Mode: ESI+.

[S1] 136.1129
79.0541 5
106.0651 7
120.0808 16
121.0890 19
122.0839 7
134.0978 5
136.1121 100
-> The ion is C9H14N+. It comes off at 1493 s.
Fragment ions: 136.1121 C9H14N+ (precursor); 121.0890 C8H11N+•; 120.0808 C8H10N+ loss of CH4; 106.0651 C7H8N+ loss of C2H6; 79.0541 C6H7+ loss of C3H7N

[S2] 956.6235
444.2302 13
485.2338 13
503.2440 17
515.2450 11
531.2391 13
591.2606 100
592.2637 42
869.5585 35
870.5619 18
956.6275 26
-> Unassigned. It comes off at 1412 s.

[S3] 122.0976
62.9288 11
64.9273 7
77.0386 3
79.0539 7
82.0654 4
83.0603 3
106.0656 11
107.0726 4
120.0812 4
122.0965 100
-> Likely formula C8H11N ([M+H]+, ion C8H12N+). Likely class: Benzene and substituted derivatives. It comes off at 1326 s.
Fragment ions: 122.0965 C8H12N+ (precursor); 107.0726 C7H9N+•; 106.0656 C7H8N+ loss of CH4; 82.0654 C5H8N+ loss of C3H4; 79.0539 C6H7+ loss of C2H5N; 77.0386 C6H5+ loss of C2H7N
Candidates for C8H11N [M+H]+, with the chance of each: 2,5-Xylidine, Cc1ccc(C)c(N)c1 0.15; 3,5-Xylidine, Cc1cc(C)cc(N)c1 0.11; 2,3-Xylidine, Cc1cccc(N)c1C 0.09; N,N-Dimethylaniline, CN(C)c1ccccc1 0.08; 2,4-Dimethylaniline, Cc1ccc(N)c(C)c1 0.07; something else 0.50

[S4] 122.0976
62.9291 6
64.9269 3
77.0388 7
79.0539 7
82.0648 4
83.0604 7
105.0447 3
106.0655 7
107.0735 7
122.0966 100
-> Likely formula C8H11N ([M+H]+, ion C8H12N+). It comes off at 1305 s.
Fragment ions: 122.0966 C8H12N+ (precursor); 107.0735 C7H9N+•; 106.0655 C7H8N+ loss of CH4; 82.0648 C5H8N+ loss of C3H4; 79.0539 C6H7+ loss of C2H5N; 77.0388 C6H5+ loss of C2H7N
Candidates for C8H11N [M+H]+, with the chance of each: 2,5-Xylidine, Cc1ccc(C)c(N)c1 0.15; 3,5-Xylidine, Cc1cc(C)cc(N)c1 0.11; 2,3-Xylidine, Cc1cccc(N)c1C 0.09; N,N-Dimethylaniline, CN(C)c1ccccc1 0.08; 2,4-Dimethylaniline, Cc1ccc(N)c(C)c1 0.07; something else 0.50

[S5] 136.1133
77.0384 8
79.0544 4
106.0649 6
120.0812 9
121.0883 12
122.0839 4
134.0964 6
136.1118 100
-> The ion is C9H14N+. It comes off at 1548 s.
Fragment ions: 136.1118 C9H14N+ (precursor); 121.0883 C8H11N+•; 120.0812 C8H10N+ loss of CH4; 106.0649 C7H8N+ loss of C2H6; 79.0544 C6H7+ loss of C3H7N; 77.0384 C6H5+ loss of C3H9N

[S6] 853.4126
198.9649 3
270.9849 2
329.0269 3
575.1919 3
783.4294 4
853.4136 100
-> No annotation. It comes off at 1207 s.

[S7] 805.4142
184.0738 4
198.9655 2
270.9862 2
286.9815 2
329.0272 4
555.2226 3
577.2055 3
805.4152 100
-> Unknown. It comes off at 1284 s.

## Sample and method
Organism or sample type: Pseudo-nitzschia multistriata
Instrument: Bruker Daltonics maXis series
Medium: artificial sea water
Material: cell pellet endo-metabolites
Study: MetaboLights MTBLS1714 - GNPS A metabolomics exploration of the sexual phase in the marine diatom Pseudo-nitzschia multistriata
Keywords: GNPS Metabolomics MetaboLights
